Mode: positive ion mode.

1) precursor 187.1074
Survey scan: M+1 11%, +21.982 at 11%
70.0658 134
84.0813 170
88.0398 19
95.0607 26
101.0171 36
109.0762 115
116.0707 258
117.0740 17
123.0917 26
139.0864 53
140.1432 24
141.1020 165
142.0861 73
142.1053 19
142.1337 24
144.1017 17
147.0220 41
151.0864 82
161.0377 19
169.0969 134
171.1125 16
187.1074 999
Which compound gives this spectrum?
Likely formula C8H14N2O3 ([M+H]+, ion C8H15N2O3+). Likely class: Carboxylic acids and derivatives. Confidence 0.90. Retention time: 5.9 min. Collision energy 30.
Assigned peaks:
- m/z 70.0658 C4H8N+
- m/z 84.0813 C5H10N+
- m/z 88.0398 C3H6NO2+ loss of C5H9NO
- m/z 95.0607 C5H7N2+ loss of C3H8O3
- m/z 109.0762 C6H9N2+ loss of C2H6O3
- m/z 116.0707 C5H10NO2+ loss of C3H5NO
- m/z 123.0917 C7H11N2+ loss of CH2O2 + H2O
- m/z 139.0864 C7H11N2O+ loss of CH4O2
- m/z 141.1020 C7H13N2O+ loss of CH2O2
- m/z 142.0861 C7H12NO2+ loss of CH3NO
- m/z 144.1017 C7H14NO2+ loss of HNCO
- m/z 151.0864 C8H11N2O+ loss of 2 H2O
- m/z 169.0969 C8H13N2O2+ loss of H2O
- m/z 187.1074 C8H15N2O3+ precursor

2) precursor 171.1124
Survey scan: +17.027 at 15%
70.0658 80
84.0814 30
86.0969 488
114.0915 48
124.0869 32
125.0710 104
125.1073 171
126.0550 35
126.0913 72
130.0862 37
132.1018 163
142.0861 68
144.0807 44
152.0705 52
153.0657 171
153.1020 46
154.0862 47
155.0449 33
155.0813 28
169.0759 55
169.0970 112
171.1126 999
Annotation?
The ion is C8H15N2O2+. Likely class: Carboxylic acids and derivatives. Confidence 0.99. Retention time: 5.9 min. Collision energy 30.
Assigned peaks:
- m/z 70.0658 C4H8N+
- m/z 84.0814 C5H10N+ loss of C3H5NO2
- m/z 86.0969 C5H12N+ loss of C3H3NO2
- m/z 114.0915 C6H12NO+ loss of C2H3NO
- m/z 125.0710 C6H9N2O+ loss of C2H6O
- m/z 125.1073 C7H13N2+ loss of CH2O2
- m/z 126.0550 C6H8NO2+ loss of C2H7N
- m/z 126.0913 C7H12NO+ loss of CH3NO
- m/z 130.0862 C6H12NO2+ loss of C2H3N
- m/z 132.1018 C6H14NO2+ loss of C2HN
- m/z 142.0861 C7H12NO2+ loss of CH3N
- m/z 153.1020 C8H13N2O+ loss of H2O
- m/z 154.0862 C8H12NO2+ loss of NH3
- m/z 155.0813 C7H11N2O2+ loss of CH4
- m/z 171.1126 C8H15N2O2+ precursor

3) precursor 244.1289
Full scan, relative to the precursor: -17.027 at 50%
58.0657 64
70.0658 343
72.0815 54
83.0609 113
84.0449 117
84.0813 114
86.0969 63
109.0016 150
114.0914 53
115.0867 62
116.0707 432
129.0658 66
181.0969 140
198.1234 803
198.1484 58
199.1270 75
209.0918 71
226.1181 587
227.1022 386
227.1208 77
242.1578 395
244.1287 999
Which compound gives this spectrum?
Likely formula C10H17N3O4 ([M+H]+, ion C10H18N3O4+). Likely class: Carboxylic acids and derivatives. Confidence 0.85. Retention time: 5.9 min. Collision energy 30.
Assigned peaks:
- m/z 58.0657 C3H8N+
- m/z 70.0658 C4H8N+
- m/z 72.0815 C4H10N+
- m/z 83.0609 C4H7N2+
- m/z 84.0449 C4H6NO+
- m/z 84.0813 C5H10N+
- m/z 86.0969 C5H12N+
- m/z 114.0914 C6H12NO+
- m/z 115.0867 C5H11N2O+
- m/z 116.0707 C5H10NO2+
- m/z 129.0658 C5H9N2O2+
- m/z 181.0969 C9H13N2O2+ loss of CH5NO2
- m/z 198.1234 C9H16N3O2+ loss of CH2O2
- m/z 209.0918 C10H13N2O3+ loss of H2O + NH3
- m/z 226.1181 C10H16N3O3+ loss of H2O
- m/z 227.1022 C10H15N2O4+ loss of NH3
- m/z 244.1287 C10H18N3O4+ precursor

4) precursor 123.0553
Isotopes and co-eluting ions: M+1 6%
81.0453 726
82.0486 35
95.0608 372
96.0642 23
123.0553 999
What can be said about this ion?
The ion is C6H7N2O+. Likely class: Azoles. Confidence 1.00. Retention time: 5.9 min. Collision energy 30.
Assigned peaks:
- m/z 81.0453 C4H5N2+ loss of C2H2O
- m/z 95.0608 C5H7N2+ loss of CO
- m/z 123.0553 C6H7N2O+ precursor

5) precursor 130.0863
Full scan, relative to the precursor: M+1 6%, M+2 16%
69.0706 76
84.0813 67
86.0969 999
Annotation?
The ion is C6H12NO2+. Confidence 1.00. Retention time: 6.0 min. Collision energy 30.
Assigned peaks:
- m/z 69.0706 C5H9+ loss of CH3NO2
- m/z 84.0813 C5H10N+ loss of CH2O2
- m/z 86.0969 C5H12N+ loss of CO2

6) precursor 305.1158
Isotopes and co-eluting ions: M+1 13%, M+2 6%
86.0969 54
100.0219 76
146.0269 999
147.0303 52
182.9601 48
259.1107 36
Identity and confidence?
Likely formula C12H20N2O5S ([M+H]+, ion C12H21N2O5S+). Likely class: Carboxylic acids and derivatives. Confidence 0.98. Retention time: 6.0 min. Collision energy 30.
Assigned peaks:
- m/z 86.0969 C5H12N+
- m/z 100.0219 C4H6NS+
- m/z 146.0269 C5H8NO2S+

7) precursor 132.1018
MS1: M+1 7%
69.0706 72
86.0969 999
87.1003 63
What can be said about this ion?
Likely formula C6H13NO2 ([M+H]+, ion C6H14NO2+). Confidence 0.99. Retention time: 6.0 min. Collision energy 30.
Chance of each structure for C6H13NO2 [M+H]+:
- Isoleucine, CCC(C)C(N)C(=O)O (0.35)
- none of these (0.65)
Assigned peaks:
- m/z 69.0706 C5H9+ loss of CH5NO2
- m/z 86.0969 C5H12N+ loss of CH2O2

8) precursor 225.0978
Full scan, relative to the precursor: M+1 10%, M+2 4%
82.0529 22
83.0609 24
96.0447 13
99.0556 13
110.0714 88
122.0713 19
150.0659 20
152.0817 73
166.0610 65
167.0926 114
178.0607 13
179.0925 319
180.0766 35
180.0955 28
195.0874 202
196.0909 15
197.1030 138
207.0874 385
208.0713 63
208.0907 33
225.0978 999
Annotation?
Likely formula C9H12N4O3 ([M+H]+, ion C9H13N4O3+). Likely class: Carboxylic acids and derivatives. Confidence 0.97. Retention time: 6.0 min. Collision energy 30.
Chance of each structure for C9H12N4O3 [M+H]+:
- O=C1NC(Cc2cnc[nH]2)C(=O)NC1CO (in silico) (0.15)
- none of these (0.85)
Assigned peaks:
- m/z 83.0609 C4H7N2+
- m/z 110.0714 C5H8N3+
- m/z 122.0713 C6H8N3+
- m/z 150.0659 C7H8N3O+ loss of C2H5NO2
- m/z 152.0817 C7H10N3O+ loss of C2H3NO2
- m/z 166.0610 C7H8N3O2+ loss of C2H5NO
- m/z 167.0926 C7H11N4O+ loss of C2H2O2
- m/z 179.0925 C8H11N4O+ loss of CH2O2
- m/z 180.0766 C8H10N3O2+ loss of CH3NO
- m/z 195.0874 C8H11N4O2+ loss of CH2O
- m/z 197.1030 C8H13N4O2+ loss of CO
- m/z 207.0874 C9H11N4O2+ loss of H2O
- m/z 208.0713 C9H10N3O3+ loss of NH3
- m/z 225.0978 C9H13N4O3+ precursor

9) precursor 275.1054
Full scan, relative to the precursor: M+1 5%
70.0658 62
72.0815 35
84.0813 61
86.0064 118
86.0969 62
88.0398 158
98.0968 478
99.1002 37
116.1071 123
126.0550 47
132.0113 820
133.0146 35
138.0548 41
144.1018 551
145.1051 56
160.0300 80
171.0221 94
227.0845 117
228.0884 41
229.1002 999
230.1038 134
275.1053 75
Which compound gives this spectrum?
Likely formula C11H18N2O4S ([M+H]+, ion C11H19N2O4S+). Likely class: Carboxylic acids and derivatives. Confidence 0.78. Retention time: 6.0 min. Collision energy 30.
Assigned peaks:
- m/z 70.0658 C4H8N+
- m/z 84.0813 C5H10N+
- m/z 86.0064 C3H4NS+
- m/z 86.0969 C5H12N+
- m/z 88.0398 C3H6NO2+
- m/z 98.0968 C6H12N+
- m/z 116.1071 C6H14NO+
- m/z 126.0550 C6H8NO2+
- m/z 132.0113 C4H6NO2S+
- m/z 138.0548 C7H8NO2+
- m/z 144.1018 C7H14NO2+
- m/z 171.0221 C6H7N2O2S+
- m/z 227.0845 C10H15N2O2S+ loss of CH4O2
- m/z 229.1002 C10H17N2O2S+ loss of CH2O2
- m/z 275.1053 C11H19N2O4S+ precursor

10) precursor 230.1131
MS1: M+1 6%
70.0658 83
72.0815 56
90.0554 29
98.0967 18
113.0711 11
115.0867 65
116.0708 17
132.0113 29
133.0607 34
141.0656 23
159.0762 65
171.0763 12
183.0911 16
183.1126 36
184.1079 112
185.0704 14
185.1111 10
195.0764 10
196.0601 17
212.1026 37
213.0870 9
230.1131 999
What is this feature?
The ion is C9H16N3O4+. Confidence 0.99. Retention time: 6.0 min. Collision energy 30.
Assigned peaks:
- m/z 70.0658 C4H8N+
- m/z 72.0815 C4H10N+
- m/z 90.0554 C3H8NO2+
- m/z 98.0967 C6H12N+
- m/z 113.0711 C5H9N2O+
- m/z 115.0867 C5H11N2O+
- m/z 116.0708 C5H10NO2+
- m/z 133.0607 C4H9N2O3+ loss of C5H7NO
- m/z 141.0656 C6H9N2O2+ loss of C3H7NO2
- m/z 159.0762 C6H11N2O3+ loss of C3H5NO
- m/z 171.0763 C7H11N2O3+ loss of C2H5NO
- m/z 184.1079 C8H14N3O2+ loss of CH2O2
- m/z 195.0764 C9H11N2O3+ loss of H2O + NH3
- m/z 212.1026 C9H14N3O3+ loss of H2O
- m/z 213.0870 C9H13N2O4+ loss of NH3
- m/z 230.1131 C9H16N3O4+ precursor

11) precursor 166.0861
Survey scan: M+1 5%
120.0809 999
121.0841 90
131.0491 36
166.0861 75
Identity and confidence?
C9H11NO2, seen as [M+H]+. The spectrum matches Phenylalanine, NC(Cc1ccccc1)C(=O)O (MSI level 2). Belongs to Carboxylic acids and derivatives. Retention time: 6.1 min. Collision energy 30.
Assigned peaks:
- m/z 120.0809 C8H10N+ loss of CH2O2
- m/z 131.0491 C9H7O+ loss of H2O + NH3
- m/z 166.0861 C9H12NO2+ precursor

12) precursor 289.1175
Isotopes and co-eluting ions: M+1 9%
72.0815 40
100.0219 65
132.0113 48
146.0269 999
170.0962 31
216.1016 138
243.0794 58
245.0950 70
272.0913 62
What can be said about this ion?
Unknown. Retention time: 6.1 min. Collision energy 30.

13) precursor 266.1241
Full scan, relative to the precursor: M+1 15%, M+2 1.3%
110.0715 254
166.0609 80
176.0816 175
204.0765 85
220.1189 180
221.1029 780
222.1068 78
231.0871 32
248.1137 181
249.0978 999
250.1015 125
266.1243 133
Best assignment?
Likely formula C11H15N5O3 ([M+H]+, ion C11H16N5O3+). Likely class: Carboxylic acids and derivatives. Confidence 0.93. Retention time: 6.2 min. Collision energy 30.
Chance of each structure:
- NC(=O)CCC1NC(=O)C(Cc2cnc[nH]2)NC1=O as [M+H]+ (in silico) (0.19)
- glutaminylhistidine, NC(=O)CCC(N)C(=O)NC(Cc1cnc[nH]1)C(=O)O as [M+H-H2O]+ (0.04)
- none of these (0.77)
Assigned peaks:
- m/z 110.0715 C5H8N3+
- m/z 166.0609 C7H8N3O2+
- m/z 176.0816 C9H10N3O+ loss of C2H6N2O2
- m/z 204.0765 C10H10N3O2+ loss of CH6N2O
- m/z 220.1189 C10H14N5O+ loss of CH2O2
- m/z 221.1029 C10H13N4O2+ loss of CH3NO
- m/z 248.1137 C11H14N5O2+ loss of H2O
- m/z 249.0978 C11H13N4O3+ loss of NH3
- m/z 266.1243 C11H16N5O3+ precursor

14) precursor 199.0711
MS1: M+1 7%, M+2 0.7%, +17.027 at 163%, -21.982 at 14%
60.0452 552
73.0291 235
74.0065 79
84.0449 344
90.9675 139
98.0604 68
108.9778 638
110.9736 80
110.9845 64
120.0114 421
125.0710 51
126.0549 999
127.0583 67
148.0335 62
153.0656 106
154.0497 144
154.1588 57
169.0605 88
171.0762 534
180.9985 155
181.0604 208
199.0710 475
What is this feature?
The ion is C8H11N2O4+. Likely class: Carboxylic acids and derivatives. Confidence 0.99. Retention time: 6.2 min. Collision energy 30.
Chance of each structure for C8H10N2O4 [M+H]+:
- O=C1CC2C(=O)NC(CO)C(=O)N2C1 (in silico) (0.08)
- O=C1NC(CO)C(=O)N2C(=O)CCC12 (in silico) (0.04)
- none of these (0.88)
Assigned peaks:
- m/z 60.0452 C2H6NO+
- m/z 73.0291 C3H5O2+
- m/z 84.0449 C4H6NO+
- m/z 98.0604 C5H8NO+
- m/z 125.0710 C6H9N2O+ loss of C2H2O3
- m/z 126.0549 C6H8NO2+ loss of C2H3NO2
- m/z 153.0656 C7H9N2O2+ loss of CH2O2
- m/z 154.0497 C7H8NO3+ loss of CH3NO
- m/z 169.0605 C7H9N2O3+ loss of CH2O
- m/z 171.0762 C7H11N2O3+ loss of CO
- m/z 181.0604 C8H9N2O3+ loss of H2O
- m/z 199.0710 C8H11N2O4+ precursor

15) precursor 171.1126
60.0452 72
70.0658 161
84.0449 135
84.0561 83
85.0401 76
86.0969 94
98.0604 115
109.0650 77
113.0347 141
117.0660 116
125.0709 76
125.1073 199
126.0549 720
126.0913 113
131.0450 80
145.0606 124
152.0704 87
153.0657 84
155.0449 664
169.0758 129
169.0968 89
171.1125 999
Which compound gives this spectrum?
The ion is C8H15N2O2+. Confidence 0.99. Retention time: 6.2 min. Collision energy 30.
Assigned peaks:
- m/z 60.0452 C2H6NO+
- m/z 70.0658 C4H8N+
- m/z 84.0449 C4H6NO+ loss of C4H9NO
- m/z 85.0401 C3H5N2O+ loss of C5H10O
- m/z 86.0969 C5H12N+ loss of C3H3NO2
- m/z 98.0604 C5H8NO+ loss of C3H7NO
- m/z 109.0650 C7H9O+ loss of CH6N2O
- m/z 113.0347 C4H5N2O2+ loss of C4H10
- m/z 117.0660 C4H9N2O2+ loss of C4H6
- m/z 125.0709 C6H9N2O+ loss of C2H6O
- m/z 125.1073 C7H13N2+ loss of CH2O2
- m/z 126.0549 C6H8NO2+ loss of C2H7N
- m/z 126.0913 C7H12NO+ loss of CH3NO
- m/z 171.1125 C8H15N2O2+ precursor

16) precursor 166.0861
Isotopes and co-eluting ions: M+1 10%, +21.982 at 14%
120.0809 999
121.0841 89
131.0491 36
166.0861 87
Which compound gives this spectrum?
Neutral formula C9H11NO2 ([M+H]+); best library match Phenylalanine, SMILES NC(Cc1ccccc1)C(=O)O. A positional isomer or stereoisomer could give the same spectrum. (Organic acids and derivatives / Carboxylic acids and derivatives). Retention time: 6.3 min. Collision energy 30.
Assigned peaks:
- m/z 120.0809 C8H10N+ loss of CH2O2
- m/z 131.0491 C9H7O+ loss of H2O + NH3
- m/z 166.0861 C9H12NO2+ precursor

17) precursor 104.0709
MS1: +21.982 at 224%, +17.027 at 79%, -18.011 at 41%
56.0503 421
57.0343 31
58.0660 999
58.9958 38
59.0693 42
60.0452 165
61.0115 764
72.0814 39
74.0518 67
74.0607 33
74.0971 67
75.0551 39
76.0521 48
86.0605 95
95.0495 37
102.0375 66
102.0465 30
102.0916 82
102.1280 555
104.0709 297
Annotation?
The ion is C4H10NO2+. Confidence 1.00. Retention time: 6.3 min. Collision energy 30.
Assigned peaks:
- m/z 56.0503 C3H6N+ loss of CH4O2
- m/z 58.0660 C3H8N+ loss of CH2O2
- m/z 60.0452 C2H6NO+ loss of C2H4O
- m/z 86.0605 C4H8NO+ loss of H2O
- m/z 104.0709 C4H10NO2+ precursor

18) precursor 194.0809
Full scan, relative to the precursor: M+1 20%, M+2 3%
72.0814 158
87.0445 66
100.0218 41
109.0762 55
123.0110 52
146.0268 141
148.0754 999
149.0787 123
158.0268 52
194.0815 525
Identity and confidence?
Likely formula C10H11NO3 ([M+H]+, ion C10H12NO3+). Confidence 0.95. Retention time: 6.3 min. Collision energy 30.
Assigned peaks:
- m/z 87.0445 C4H7O2+
- m/z 148.0754 C9H10NO+ loss of CH2O2
- m/z 194.0815 C10H12NO3+ precursor

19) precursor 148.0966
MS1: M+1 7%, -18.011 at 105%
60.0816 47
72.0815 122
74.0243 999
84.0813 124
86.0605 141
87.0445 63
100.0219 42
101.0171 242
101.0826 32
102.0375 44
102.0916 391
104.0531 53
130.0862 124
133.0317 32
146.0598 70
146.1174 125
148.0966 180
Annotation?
The ion is C6H14NO3+. Confidence 1.00. Retention time: 6.3 min. Collision energy 30.
Assigned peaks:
- m/z 60.0816 C3H10N+ loss of C3H4O3
- m/z 72.0815 C4H10N+ loss of C2H4O3
- m/z 74.0243 C2H4NO2+ loss of C4H10O
- m/z 84.0813 C5H10N+ loss of CH2O2 + H2O
- m/z 86.0605 C4H8NO+ loss of C2H6O2
- m/z 87.0445 C4H7O2+ loss of C2H7NO
- m/z 102.0916 C5H12NO+ loss of CH2O2
- m/z 130.0862 C6H12NO2+ loss of H2O
- m/z 148.0966 C6H14NO3+ precursor

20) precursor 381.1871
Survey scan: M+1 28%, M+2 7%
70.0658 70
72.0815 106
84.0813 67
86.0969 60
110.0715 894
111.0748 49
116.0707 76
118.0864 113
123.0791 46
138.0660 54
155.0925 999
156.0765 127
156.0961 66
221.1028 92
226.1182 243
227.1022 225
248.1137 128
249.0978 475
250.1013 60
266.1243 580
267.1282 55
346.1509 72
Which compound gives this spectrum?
Likely formula C16H24N6O5 ([M+H]+, ion C16H25N6O5+). Likely class: Carboxylic acids and derivatives. Confidence 0.98. Retention time: 6.3 min. Collision energy 30.
Chance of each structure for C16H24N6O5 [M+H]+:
- NC(=O)CCC(NC(=O)C(N)Cc1cnc[nH]1)C(=O)N1CCCC1C(=O)O (0.43)
- none of these (0.57)
Assigned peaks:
- m/z 70.0658 C4H8N+
- m/z 72.0815 C4H10N+
- m/z 84.0813 C5H10N+
- m/z 86.0969 C5H12N+
- m/z 110.0715 C5H8N3+
- m/z 116.0707 C5H10NO2+
- m/z 118.0864 C5H12NO2+
- m/z 138.0660 C6H8N3O+
- m/z 155.0925 C6H11N4O+
- m/z 156.0765 C6H10N3O2+
- m/z 221.1028 C10H13N4O2+
- m/z 226.1182 C10H16N3O3+
- m/z 227.1022 C10H15N2O4+
- m/z 248.1137 C11H14N5O2+
- m/z 249.0978 C11H13N4O3+
- m/z 266.1243 C11H16N5O3+
- m/z 346.1509 C16H20N5O4+ loss of H2O + NH3

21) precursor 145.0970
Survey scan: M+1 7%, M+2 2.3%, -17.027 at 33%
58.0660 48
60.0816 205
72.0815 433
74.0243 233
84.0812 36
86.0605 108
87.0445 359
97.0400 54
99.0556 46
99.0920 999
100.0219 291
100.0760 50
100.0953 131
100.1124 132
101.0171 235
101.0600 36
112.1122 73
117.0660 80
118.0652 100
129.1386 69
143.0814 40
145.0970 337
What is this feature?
Likely formula C6H12N2O2 ([M+H]+, ion C6H13N2O2+). Likely class: Carboxylic acids and derivatives. Confidence 0.94. Retention time: 6.4 min. Collision energy 30.
Assigned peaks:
- m/z 58.0660 C3H8N+ loss of C3H5NO2
- m/z 60.0816 C3H10N+ loss of C3H3NO2
- m/z 72.0815 C4H10N+ loss of C2H3NO2
- m/z 74.0243 C2H4NO2+ loss of C4H9N
- m/z 86.0605 C4H8NO+ loss of C2H5NO
- m/z 87.0445 C4H7O2+ loss of C2H6N2
- m/z 97.0400 C4H5N2O+ loss of C2H8O
- m/z 99.0556 C4H7N2O+ loss of C2H6O
- m/z 99.0920 C5H11N2+ loss of CH2O2
- m/z 100.0760 C5H10NO+ loss of CH3NO
- m/z 117.0660 C4H9N2O2+ loss of C2H4
- m/z 145.0970 C6H13N2O2+ precursor

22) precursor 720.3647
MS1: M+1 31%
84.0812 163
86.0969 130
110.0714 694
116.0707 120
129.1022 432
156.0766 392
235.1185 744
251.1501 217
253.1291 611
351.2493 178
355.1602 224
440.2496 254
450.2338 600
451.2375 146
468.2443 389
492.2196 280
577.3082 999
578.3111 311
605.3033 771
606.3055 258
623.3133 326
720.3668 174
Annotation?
Likely formula C32H49N9O10 ([M+H]+, ion C32H50N9O10+). Likely class: Polypeptides. Confidence 0.92. Retention time: 6.4 min. Collision energy 30.
Assigned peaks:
- m/z 84.0812 C5H10N+
- m/z 86.0969 C5H12N+
- m/z 110.0714 C5H8N3+
- m/z 116.0707 C5H10NO2+
- m/z 129.1022 C6H13N2O+
- m/z 156.0766 C6H10N3O2+
- m/z 492.2196 C21H30N7O7+
- m/z 577.3082 C26H41N8O7+
- m/z 605.3033 C27H41N8O8+
- m/z 623.3133 C27H43N8O9+ loss of C5H7NO
- m/z 720.3668 C32H50N9O10+ precursor

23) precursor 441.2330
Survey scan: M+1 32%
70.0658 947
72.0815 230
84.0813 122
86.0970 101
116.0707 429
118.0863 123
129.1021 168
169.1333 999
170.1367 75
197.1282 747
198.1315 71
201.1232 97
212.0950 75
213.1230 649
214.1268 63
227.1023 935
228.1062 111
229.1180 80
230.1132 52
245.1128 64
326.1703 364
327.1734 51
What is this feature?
Likely formula C20H32N4O7 ([M+H]+, ion C20H33N4O7+). Confidence 1.00. Retention time: 6.4 min. Collision energy 30.
Chance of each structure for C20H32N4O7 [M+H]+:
- CC(C)C(NC(=O)C1CCCN1)C(=O)NC(CCC(=O)O)C(=O)N1CCCC1C(=O)O (in silico) (0.11)
- none of these (0.89)
Assigned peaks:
- m/z 70.0658 C4H8N+
- m/z 72.0815 C4H10N+
- m/z 84.0813 C5H10N+
- m/z 86.0970 C5H12N+
- m/z 116.0707 C5H10NO2+
- m/z 118.0863 C5H12NO2+
- m/z 129.1021 C6H13N2O+
- m/z 169.1333 C9H17N2O+
- m/z 197.1282 C10H17N2O2+
- m/z 201.1232 C9H17N2O3+
- m/z 213.1230 C10H17N2O3+
- m/z 227.1023 C10H15N2O4+
- m/z 229.1180 C10H17N2O4+
- m/z 230.1132 C9H16N3O4+
- m/z 245.1128 C10H17N2O5+
- m/z 326.1703 C15H24N3O5+

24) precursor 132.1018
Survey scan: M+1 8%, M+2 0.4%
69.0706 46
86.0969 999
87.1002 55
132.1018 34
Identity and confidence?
Likely formula C6H13NO2 ([M+H]+, ion C6H14NO2+). Likely class: Carboxylic acids and derivatives. Confidence 0.99. Retention time: 6.4 min. Collision energy 30.
Chance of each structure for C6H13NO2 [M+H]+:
- Leucine, CC(C)CC(N)C(=O)O (0.30)
- Isoleucine, CCC(C)C(N)C(=O)O (0.09)
- none of these (0.61)
Assigned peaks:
- m/z 69.0706 C5H9+ loss of CH5NO2
- m/z 86.0969 C5H12N+ loss of CH2O2
- m/z 132.1018 C6H14NO2+ precursor

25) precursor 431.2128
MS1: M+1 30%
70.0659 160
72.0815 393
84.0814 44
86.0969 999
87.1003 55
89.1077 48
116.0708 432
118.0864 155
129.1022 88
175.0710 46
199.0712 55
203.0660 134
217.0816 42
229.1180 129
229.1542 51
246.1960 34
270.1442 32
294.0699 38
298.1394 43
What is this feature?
Likely formula C18H30N4O8 ([M+H]+, ion C18H31N4O8+). Confidence 0.98. Retention time: 6.4 min. Collision energy 30.
Chance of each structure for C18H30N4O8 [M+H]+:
- CC(C)CC(NC(=O)C(CC(=O)O)NC(=O)C(N)CO)C(=O)N1CCCC1C(=O)O (in silico) (0.09)
- CCC(C)C(NC(=O)C(CC(=O)O)NC(=O)C(N)CO)C(=O)N1CCCC1C(=O)O (in silico) (0.03)
- none of these (0.88)
Assigned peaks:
- m/z 70.0659 C4H8N+
- m/z 72.0815 C4H10N+
- m/z 84.0814 C5H10N+
- m/z 86.0969 C5H12N+
- m/z 89.1077 C4H13N2+
- m/z 116.0708 C5H10NO2+
- m/z 118.0864 C5H12NO2+
- m/z 129.1022 C6H13N2O+
- m/z 175.0710 C6H11N2O4+
- m/z 199.0712 C8H11N2O4+
- m/z 203.0660 C7H11N2O5+
- m/z 217.0816 C8H13N2O5+
- m/z 229.1180 C10H17N2O4+
- m/z 229.1542 C11H21N2O3+
- m/z 298.1394 C13H20N3O5+

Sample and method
Organism or sample type: Mus musculus gut microbiota
MS platform: Thermo Q Exactive Orbitrap
Study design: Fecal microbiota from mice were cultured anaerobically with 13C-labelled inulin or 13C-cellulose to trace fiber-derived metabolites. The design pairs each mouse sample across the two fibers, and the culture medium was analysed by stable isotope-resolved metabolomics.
Material: culture medium of fecal microbiota
Dose: 4 g/L
Time: 24 h
Treatment: 13C-cellulose
Method: HILIC positive mode
Dataset: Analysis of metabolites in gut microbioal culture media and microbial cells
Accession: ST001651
